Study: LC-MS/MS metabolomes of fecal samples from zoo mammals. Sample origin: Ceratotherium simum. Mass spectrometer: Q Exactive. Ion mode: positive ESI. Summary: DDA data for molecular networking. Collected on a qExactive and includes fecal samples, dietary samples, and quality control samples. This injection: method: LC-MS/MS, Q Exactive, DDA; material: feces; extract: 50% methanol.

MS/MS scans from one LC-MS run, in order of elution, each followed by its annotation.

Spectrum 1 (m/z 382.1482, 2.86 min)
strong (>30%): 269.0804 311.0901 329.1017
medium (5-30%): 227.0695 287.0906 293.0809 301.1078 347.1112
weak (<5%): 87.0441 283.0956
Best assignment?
C18H24NO8+; most likely C18H20O8 as [M+NH4]+. No structure assigned.
Annotated peaks: m/z 347.1112 C18H19O7+; m/z 329.1017 C18H17O6+; m/z 301.1078 C17H17O5+; m/z 293.0809 C18H13O4+; m/z 287.0906 C16H15O5+; m/z 283.0956 C17H15O4+; m/z 269.0804 C16H13O4+; m/z 87.0441 C4H7O2+

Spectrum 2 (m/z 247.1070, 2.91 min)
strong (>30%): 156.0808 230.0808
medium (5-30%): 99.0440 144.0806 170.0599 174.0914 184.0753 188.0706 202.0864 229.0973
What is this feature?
C13H15N2O3+; most likely C13H14N2O3 as [M+H]+. No structure assigned.
Annotated peaks: m/z 230.0808 C13H12NO3+; m/z 229.0973 C13H13N2O2+; m/z 202.0864 C12H12NO2+; m/z 188.0706 C11H10NO2+; m/z 184.0753 C12H10NO+; m/z 174.0914 C11H12NO+; m/z 170.0599 C11H8NO+; m/z 156.0808 C11H10N+; m/z 144.0806 C10H10N+; m/z 99.0440 C5H7O2+
Chance of each structure for C13H14N2O3 [M+H]+: O=C(O)C1Cc2c([nH]c3ccccc23)C(CO)N1: 0.43; 2-amino-5-(1H-indol-3-yl)-4-oxopentanoic acid, NC(CC(=O)Cc1c[nH]c2ccccc12)C(=O)O: 0.04; none of these: 0.53

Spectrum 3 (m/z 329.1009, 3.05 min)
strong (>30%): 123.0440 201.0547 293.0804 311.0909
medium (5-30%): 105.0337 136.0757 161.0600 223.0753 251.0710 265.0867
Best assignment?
C18H17O6+; most likely C18H16O6 as [M+H]+. No structure assigned.
Annotated peaks: m/z 311.0909 C18H15O5+; m/z 293.0804 C18H13O4+; m/z 265.0867 C17H13O3+; m/z 251.0710 C16H11O3+; m/z 223.0753 C15H11O2+; m/z 201.0547 C12H9O3+; m/z 161.0600 C10H9O2+; m/z 123.0440 C7H7O2+; m/z 105.0337 C7H5O+

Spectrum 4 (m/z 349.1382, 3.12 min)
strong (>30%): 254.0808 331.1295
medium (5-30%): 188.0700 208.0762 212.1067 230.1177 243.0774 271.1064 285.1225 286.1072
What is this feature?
C17H21N2O6+; most likely C17H20N2O6 as [M+H]+. No structure assigned.
Annotated peaks: m/z 331.1295 C17H19N2O5+; m/z 286.1072 C16H16NO4+; m/z 285.1225 C16H17N2O3+; m/z 254.0808 C15H12NO3+; m/z 230.1177 C14H16NO2+; m/z 212.1067 C14H14NO+; m/z 208.0762 C14H10NO+; m/z 188.0700 C11H10NO2+

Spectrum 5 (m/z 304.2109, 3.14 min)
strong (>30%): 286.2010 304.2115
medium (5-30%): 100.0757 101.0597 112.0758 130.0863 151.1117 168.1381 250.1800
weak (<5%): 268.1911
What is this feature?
C15H30NO5+; most likely C15H29NO5 as [M+H]+. No structure assigned.
Annotated peaks: m/z 304.2115 C15H30NO5+ (precursor); m/z 286.2010 C15H28NO4+; m/z 268.1911 C15H26NO3+; m/z 250.1800 C15H24NO2+; m/z 168.1381 C10H18NO+; m/z 151.1117 C10H15O+; m/z 130.0863 C6H12NO2+; m/z 112.0758 C6H10NO+; m/z 101.0597 C5H9O2+; m/z 100.0757 C5H10NO+

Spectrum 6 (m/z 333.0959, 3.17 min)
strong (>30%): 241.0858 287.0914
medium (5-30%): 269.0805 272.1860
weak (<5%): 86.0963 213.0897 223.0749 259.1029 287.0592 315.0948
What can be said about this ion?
C17H17O7+; most likely C17H16O7 as [M+H]+. No structure assigned.
Annotated peaks: m/z 287.0914 C16H15O5+; m/z 269.0805 C16H13O4+; m/z 241.0858 C15H13O3+

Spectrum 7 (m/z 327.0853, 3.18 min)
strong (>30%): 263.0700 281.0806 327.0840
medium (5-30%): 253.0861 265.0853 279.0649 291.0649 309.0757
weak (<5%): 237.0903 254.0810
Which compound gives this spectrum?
C18H15O6+; most likely C18H14O6 as [M+H]+. No structure assigned.
Annotated peaks: m/z 327.0840 C18H15O6+ (precursor); m/z 309.0757 C18H13O5+; m/z 291.0649 C18H11O4+; m/z 281.0806 C17H13O4+; m/z 279.0649 C17H11O4+; m/z 265.0853 C17H13O3+; m/z 263.0700 C17H11O3+; m/z 253.0861 C16H13O3+

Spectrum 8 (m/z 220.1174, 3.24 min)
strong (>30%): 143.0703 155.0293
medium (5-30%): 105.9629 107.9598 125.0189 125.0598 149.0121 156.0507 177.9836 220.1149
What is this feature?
C9H18NO5+; most likely C9H14O5 as [M+NH4]+. No structure assigned.
Annotated peaks: m/z 143.0703 C7H11O3+; m/z 125.0598 C7H9O2+

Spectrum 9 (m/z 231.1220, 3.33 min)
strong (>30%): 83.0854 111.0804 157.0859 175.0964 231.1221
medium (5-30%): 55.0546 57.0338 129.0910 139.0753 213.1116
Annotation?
Composition C11H19O5+; not identified further.
Annotated peaks: m/z 231.1221 C11H19O5+ (precursor); m/z 213.1116 C11H17O4+; m/z 175.0964 C8H15O4+; m/z 157.0859 C8H13O3+; m/z 139.0753 C8H11O2+; m/z 129.0910 C7H13O2+; m/z 111.0804 C7H11O+; m/z 83.0854 C6H11+; m/z 57.0338 C3H5O+; m/z 55.0546 C4H7+
Chance of each structure for C11H18O5 [M+H]+: 8-(oxiran-2-ylmethoxy)-8-oxooctanoic acid, O=C(O)CCCCCCC(=O)OCC1CO1: 0.24; O=C1CCCCCCC(=O)OC(CO)CO1 (in silico): 0.03; none of these: 0.73

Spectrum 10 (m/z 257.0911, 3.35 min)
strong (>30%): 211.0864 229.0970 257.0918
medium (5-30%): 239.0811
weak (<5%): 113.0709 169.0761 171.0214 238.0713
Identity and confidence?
Composition C14H13N2O3+; not identified further.
Annotated peaks: m/z 257.0918 C14H13N2O3+ (precursor); m/z 239.0811 C14H11N2O2+; m/z 229.0970 C13H13N2O2+; m/z 211.0864 C13H11N2O+

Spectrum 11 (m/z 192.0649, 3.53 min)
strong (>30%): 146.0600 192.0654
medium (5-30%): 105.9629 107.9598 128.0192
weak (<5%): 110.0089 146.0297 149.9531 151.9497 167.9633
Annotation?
C10H10NO3+; most likely C10H9NO3 as [M+H]+. No structure assigned. Class: Indoles and derivatives.
Annotated peaks: m/z 192.0654 C10H10NO3+ (precursor); m/z 146.0600 C9H8NO+
Chance of each structure for C10H9NO3 [M+H]+: 5-hydroxyindole-3-acetic acid, O=C(O)Cc1c[nH]c2ccc(O)cc12: 0.21; (2-oxo-2,3-dihydro-1H-indol-3-yl)acetic acid, O=C(O)CC1C(O)=Nc2ccccc21: 0.09; none of these: 0.70

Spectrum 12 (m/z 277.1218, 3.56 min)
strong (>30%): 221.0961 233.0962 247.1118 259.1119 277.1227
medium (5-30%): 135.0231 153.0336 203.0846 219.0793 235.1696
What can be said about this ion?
Tentative composition C19H17O2+.
Annotated peaks: m/z 277.1227 C19H17O2+ (precursor); m/z 259.1119 C19H15O+; m/z 247.1118 C18H15O+; m/z 233.0962 C17H13O+; m/z 221.0961 C16H13O+; m/z 203.0846 C16H11+

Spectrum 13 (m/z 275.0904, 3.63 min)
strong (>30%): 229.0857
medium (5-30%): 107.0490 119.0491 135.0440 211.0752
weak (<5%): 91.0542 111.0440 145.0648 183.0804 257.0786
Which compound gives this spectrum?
C15H15O5+; most likely C15H14O5 as [M+H]+. No structure assigned.
Annotated peaks: m/z 229.0857 C14H13O3+; m/z 211.0752 C14H11O2+; m/z 183.0804 C13H11O+; m/z 135.0440 C8H7O2+; m/z 119.0491 C8H7O+; m/z 107.0490 C7H7O+

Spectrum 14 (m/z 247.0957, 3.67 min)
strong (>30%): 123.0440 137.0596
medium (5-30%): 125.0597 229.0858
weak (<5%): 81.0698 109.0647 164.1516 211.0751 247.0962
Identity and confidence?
C14H15O4+; most likely C14H14O4 as [M+H]+. No structure assigned.
Annotated peaks: m/z 247.0962 C14H15O4+ (precursor); m/z 229.0858 C14H13O3+; m/z 137.0596 C8H9O2+; m/z 125.0597 C7H9O2+; m/z 123.0440 C7H7O2+
Chance of each structure for C14H14O4 [M+H]+: 5-[2-(3,5-dihydroxyphenyl)ethyl]benzene-1,3-diol, Oc1cc(O)cc(CCc2cc(O)cc(O)c2)c1: 0.14; 4-[2-(3,5-dihydroxyphenyl)ethyl]benzene-1,3-diol, Oc1cc(O)cc(CCc2ccc(O)cc2O)c1: 0.10; Oc1cc(O)cc(CCc2ccc(O)c(O)c2)c1: 0.08; none of these: 0.68

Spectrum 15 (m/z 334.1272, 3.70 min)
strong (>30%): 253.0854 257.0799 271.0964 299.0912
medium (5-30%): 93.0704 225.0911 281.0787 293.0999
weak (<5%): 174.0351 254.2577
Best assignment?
Composition C17H20NO6+; not identified further.
Annotated peaks: m/z 299.0912 C17H15O5+; m/z 271.0964 C16H15O4+; m/z 257.0799 C15H13O4+; m/z 253.0854 C16H13O3+; m/z 225.0911 C15H13O2+; m/z 93.0704 C7H9+

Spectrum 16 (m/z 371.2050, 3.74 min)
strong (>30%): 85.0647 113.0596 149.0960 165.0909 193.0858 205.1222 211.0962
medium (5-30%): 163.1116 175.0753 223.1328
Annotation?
Composition C19H31O7+; not identified further.
Annotated peaks: m/z 223.1328 C13H19O3+; m/z 211.0962 C11H15O4+; m/z 205.1222 C13H17O2+; m/z 193.0858 C11H13O3+; m/z 175.0753 C11H11O2+; m/z 165.0909 C10H13O2+; m/z 163.1116 C11H15O+; m/z 149.0960 C10H13O+; m/z 113.0596 C6H9O2+; m/z 85.0647 C5H9O+

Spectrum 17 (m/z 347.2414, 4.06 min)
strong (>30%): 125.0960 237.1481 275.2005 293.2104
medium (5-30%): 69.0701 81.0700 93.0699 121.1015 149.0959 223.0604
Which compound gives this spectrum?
C18H35O6+; most likely C18H34O6 as [M+H]+. No structure assigned.
Annotated peaks: m/z 293.2104 C18H29O3+; m/z 275.2005 C18H27O2+; m/z 149.0959 C10H13O+; m/z 125.0960 C8H13O+; m/z 121.1015 C9H13+; m/z 93.0699 C7H9+; m/z 81.0700 C6H9+; m/z 69.0701 C5H9+

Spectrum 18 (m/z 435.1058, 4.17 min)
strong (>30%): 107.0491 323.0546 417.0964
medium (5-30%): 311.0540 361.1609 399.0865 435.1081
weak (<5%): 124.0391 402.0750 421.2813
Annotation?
Composition C24H19O8+; not identified further.
Annotated peaks: m/z 435.1081 C24H19O8+ (precursor); m/z 417.0964 C24H17O7+; m/z 399.0865 C24H15O6+; m/z 323.0546 C18H11O6+; m/z 311.0540 C17H11O6+; m/z 107.0491 C7H7O+

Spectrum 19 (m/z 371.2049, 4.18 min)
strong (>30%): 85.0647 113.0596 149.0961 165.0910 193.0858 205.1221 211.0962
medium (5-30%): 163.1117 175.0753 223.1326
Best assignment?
Composition C19H31O7+; not identified further.
Annotated peaks: m/z 223.1326 C13H19O3+; m/z 211.0962 C11H15O4+; m/z 205.1221 C13H17O2+; m/z 193.0858 C11H13O3+; m/z 175.0753 C11H11O2+; m/z 165.0910 C10H13O2+; m/z 163.1117 C11H15O+; m/z 149.0961 C10H13O+; m/z 113.0596 C6H9O2+; m/z 85.0647 C5H9O+

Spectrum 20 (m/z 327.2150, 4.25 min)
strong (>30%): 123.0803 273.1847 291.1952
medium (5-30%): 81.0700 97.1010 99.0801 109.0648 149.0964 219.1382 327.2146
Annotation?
C18H31O5+; most likely C18H30O5 as [M+H]+. No structure assigned.
Annotated peaks: m/z 327.2146 C18H31O5+ (precursor); m/z 291.1952 C18H27O3+; m/z 273.1847 C18H25O2+; m/z 149.0964 C10H13O+; m/z 123.0803 C8H11O+; m/z 109.0648 C7H9O+; m/z 99.0801 C6H11O+; m/z 97.1010 C7H13+; m/z 81.0700 C6H9+
